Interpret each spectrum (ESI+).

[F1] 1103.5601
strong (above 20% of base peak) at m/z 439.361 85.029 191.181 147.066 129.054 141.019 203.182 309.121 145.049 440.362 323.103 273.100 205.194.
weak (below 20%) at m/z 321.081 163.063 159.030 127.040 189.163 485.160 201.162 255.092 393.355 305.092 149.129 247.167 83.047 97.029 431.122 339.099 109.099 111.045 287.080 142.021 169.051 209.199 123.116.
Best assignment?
CC1OC(OC2C(O)C(OC3CCC4(C)C(CCC5(C)C4CC=C4C6CC(C)(C)CCC6(C(=O)OC6OC(CO)C(O)C(O)C6O)CCC45C)C3(C)C)OC(C(=O)O)C2O)C(OC2OC(CO)C(O)C(O)C2O)C(O)C1O or a close isomer (C54H86O23, [M+H]+). Observed at 2.7 min.
Possible structures for C54H86O23 [M+H]+ (probability): CC1OC(OC2C(O)C(OC3CCC4(C)C(CCC5(C)C4CC=C4C6CC(C)(C)CCC6(C(=O)OC6OC(CO)C(O)C(O)C6O)CCC45C)C3(C)C)OC(C(=O)O)C2O)C(OC2OC(CO)C(O)C(O)C2O)C(O)C1O, p=0.10 | Cyaonoside A, CC1OC(OC2C(O)C(C(=O)O)OC(OC3CCC4(C)C(CCC5(C)C4CC=C4C6CC(C)(C)CCC6(C(=O)OC6OC(CO)C(O)C(O)C6O)CCC45C)C3(C)C)C2OC2OC(CO)C(O)C(O)C2O)C(O)C(O)C1O, p=0.06 | CC1OC(OC2C(OC3C(OC4CCC5(C)C(CCC6(C)C5CC=C5C7CC(C)(C)CCC7(C(=O)OC7OC(CO)C(O)C(O)C7O)CCC56C)C4(C)C)OC(C(=O)O)C(O)C3O)OC(CO)C(O)C2O)C(O)C(O)C1O, p=0.05 | CC1OC(OC2C(O)C(CO)OC(OC3C(OC4CCC5(C)C(CCC6(C)C5CC=C5C7CC(C)(C)CCC7(C(=O)OC7OC(CO)C(O)C(O)C7O)CCC56C)C4(C)C)OC(C(=O)O)C(O)C3O)C2O)C(O)C(O)C1O, p=0.03 | CC1OC(OC2C(OC3C(O)C(OC4CCC5(C)C(CCC6(C)C5CC=C5C7CC(C)(C)CCC7(C(=O)OC7OC(CO)C(O)C(O)C7O)CCC56C)C4(C)C)OC(C(=O)O)C3O)OC(CO)C(O)C2O)C(O)C(O)C1O, p=0.03 | not listed, p=0.73
Assigned peaks: m/z 439.361 C30H47O2+ | m/z 431.122 C18H23O12+ | m/z 393.355 C29H45+ | m/z 339.099 C23H15O3+ | m/z 323.103 C23H15O2+ | m/z 321.081 C12H17O10+ | m/z 309.121 C12H21O9+ | m/z 273.100 C12H17O7+ | m/z 247.167 C16H23O2+ | m/z 205.194 C15H25+ | m/z 203.182 C15H23+ | m/z 201.162 C15H21+ | m/z 191.181 C14H23+ | m/z 189.163 C14H21+ | m/z 169.051 C8H9O4+ | m/z 159.030 C6H7O5+ | m/z 147.066 C6H11O4+ | m/z 145.049 C6H9O4+ | m/z 141.019 C6H5O4+ | m/z 129.054 C6H9O3+ | m/z 127.040 C6H7O3+ | m/z 123.116 C9H15+ | m/z 111.045 C6H7O2+ | m/z 109.099 C8H13+ | m/z 97.029 C5H5O2+ | m/z 85.029 C4H5O2+ | m/z 83.047 C5H7O+

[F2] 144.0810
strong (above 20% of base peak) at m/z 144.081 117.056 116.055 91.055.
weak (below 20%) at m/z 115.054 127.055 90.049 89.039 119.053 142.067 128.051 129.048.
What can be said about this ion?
Ion formula C10H10N+; adduct and structure open. Observed at 3.4 min.
Assigned peaks: m/z 144.081 C10H10N+ precursor | m/z 127.055 C10H7+ (loss of NH3) | m/z 115.054 C9H7+ (loss of CH3N) | m/z 91.055 C7H7+ (loss of C3H3N) | m/z 89.039 C7H5+ (loss of C3H5N)

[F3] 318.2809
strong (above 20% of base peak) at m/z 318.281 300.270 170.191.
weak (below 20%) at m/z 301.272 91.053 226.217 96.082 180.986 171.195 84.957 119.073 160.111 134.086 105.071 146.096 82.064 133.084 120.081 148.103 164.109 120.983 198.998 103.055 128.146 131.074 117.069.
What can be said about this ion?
Ion formula C21H36NO+; adduct and structure open. Observed at 3.4 min.
Assigned peaks: m/z 318.281 C21H36NO+ precursor | m/z 300.270 C21H34N+ (loss of H2O) | m/z 226.217 C14H28NO+ (loss of C7H8) | m/z 170.191 C11H24N+ | m/z 96.082 C6H10N+ | m/z 91.053 C7H7+

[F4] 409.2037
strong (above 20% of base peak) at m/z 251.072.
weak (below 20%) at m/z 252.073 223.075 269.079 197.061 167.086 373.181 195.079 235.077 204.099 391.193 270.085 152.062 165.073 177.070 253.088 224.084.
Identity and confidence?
Ion formula C25H29O5+; adduct and structure open. Observed at 3.0 min.
Assigned peaks: m/z 373.181 C25H25O3+ (loss of 2 H2O) | m/z 269.079 C16H13O4+ | m/z 251.072 C16H11O3+ | m/z 235.077 C16H11O2+ | m/z 223.075 C15H11O2+ | m/z 197.061 C13H9O2+ | m/z 195.079 C14H11O+ | m/z 167.086 C13H11+

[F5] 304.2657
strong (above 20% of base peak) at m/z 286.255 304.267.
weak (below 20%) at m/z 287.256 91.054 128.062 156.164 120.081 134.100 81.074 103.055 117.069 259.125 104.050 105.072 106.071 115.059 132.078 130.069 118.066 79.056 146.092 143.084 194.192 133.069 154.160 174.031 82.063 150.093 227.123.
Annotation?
Ion C20H34NO+, likely [M+H]+ of C20H33NO; structure open. Observed at 3.1 min.
Possible structures (probability): 2-benzyl-5-nonylpyrrolidin-3-ol, CCCCCCCCCC1CC(O)C(Cc2ccccc2)N1 as [M+H]+, p=0.52 | 2-amino-1-phenyltetradecane-3,5-diol, CCCCCCCCCC(O)CC(O)C(N)Cc1ccccc1 as [M+H-H2O]+, p=0.04 | CCCCCCCCC=CCC(O)C(N)Cc1ccccc1 as [M+H]+ (in silico), p=0.03 | not listed, p=0.41
Assigned peaks: m/z 304.267 C20H34NO+ precursor | m/z 286.255 C20H32N+ (loss of H2O) | m/z 120.081 C8H10N+ | m/z 117.069 C9H9+ | m/z 104.050 C7H6N+ | m/z 103.055 C8H7+ | m/z 91.054 C7H7+

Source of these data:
Mass spectrometer: Maxis II HD Bruker q-TOF
Run type: standard
Material: furo[3,2-g]chromen-7-one
Study: NIH NGC Natural Products 2406 Standards analyzed by untargeted LC-MS/MS in positive ionization mode - part 1
Accession: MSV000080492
